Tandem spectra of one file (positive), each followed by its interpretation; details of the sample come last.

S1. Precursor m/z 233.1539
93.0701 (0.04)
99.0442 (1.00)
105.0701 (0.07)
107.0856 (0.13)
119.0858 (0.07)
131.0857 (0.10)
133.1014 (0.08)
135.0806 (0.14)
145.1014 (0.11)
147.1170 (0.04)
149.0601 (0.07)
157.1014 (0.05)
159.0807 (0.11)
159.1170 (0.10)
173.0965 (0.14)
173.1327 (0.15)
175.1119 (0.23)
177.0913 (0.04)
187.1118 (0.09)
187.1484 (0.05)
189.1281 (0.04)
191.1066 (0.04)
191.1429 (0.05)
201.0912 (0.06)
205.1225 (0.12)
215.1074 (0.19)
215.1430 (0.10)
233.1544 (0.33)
Composition C15H21O2+; not identified further. (p = 1.00). tR 8.5 min.
Assigned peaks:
  93.0701 C7H9+
  99.0442 C5H7O2+
  105.0701 C8H9+
  107.0856 C8H11+
  119.0858 C9H11+
  131.0857 C10H11+
  135.0806 C9H11O+ (C6H10O lost)
  147.1170 C11H15+ (C4H6O2 lost)
  149.0601 C9H9O2+ (C6H12 lost)
  157.1014 C12H13+ (C3H8O2 lost)
  159.0807 C11H11O+ (C4H10O lost)
  159.1170 C12H15+ (C3H6O2 lost)
  173.0965 C12H13O+ (C3H8O lost)
  173.1327 C13H17+ (C2H4O2 lost)
  175.1119 C12H15O+ (C3H6O lost)
  187.1118 C13H15O+ (C2H6O lost)
  187.1484 C14H19+ (CH2O2 lost)
  189.1281 C13H17O+ (C2H4O lost)
  191.1429 C13H19O+ (C2H2O lost)
  205.1225 C13H17O2+ (C2H4 lost)
  215.1430 C15H19O+ (H2O lost)
  233.1544 precursor

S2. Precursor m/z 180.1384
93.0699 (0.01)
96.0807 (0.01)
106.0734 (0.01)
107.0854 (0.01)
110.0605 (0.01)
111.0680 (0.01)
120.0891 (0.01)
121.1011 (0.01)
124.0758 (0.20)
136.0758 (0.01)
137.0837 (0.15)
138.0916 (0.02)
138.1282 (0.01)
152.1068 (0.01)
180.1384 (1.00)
Composition C11H18NO+; not identified further. (p = 1.00). tR 8.6 min.
Assigned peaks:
  110.0605 C6H8NO+ (C5H10 lost)
  124.0758 C7H10NO+ (C4H8 lost)
  136.0758 C8H10NO+ (C3H8 lost)
  137.0837 C8H11NO+•
  138.0916 C8H12NO+ (C3H6 lost)
  180.1384 precursor

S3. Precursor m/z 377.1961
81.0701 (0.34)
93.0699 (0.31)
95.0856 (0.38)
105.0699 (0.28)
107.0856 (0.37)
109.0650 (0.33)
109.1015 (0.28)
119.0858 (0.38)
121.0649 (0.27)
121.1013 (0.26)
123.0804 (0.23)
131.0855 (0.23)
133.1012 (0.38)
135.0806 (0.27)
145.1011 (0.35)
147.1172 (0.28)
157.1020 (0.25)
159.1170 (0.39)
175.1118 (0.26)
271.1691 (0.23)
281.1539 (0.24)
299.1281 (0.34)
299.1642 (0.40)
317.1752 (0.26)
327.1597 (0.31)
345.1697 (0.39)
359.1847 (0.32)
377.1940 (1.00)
Unassigned. tR 8.7 min.

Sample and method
Source given for the study: Ocean Environmental Samples
Mass spectrometer: Q Exactive
Method: Q Exactive
Title: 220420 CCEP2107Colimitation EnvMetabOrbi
Keywords: Ocean
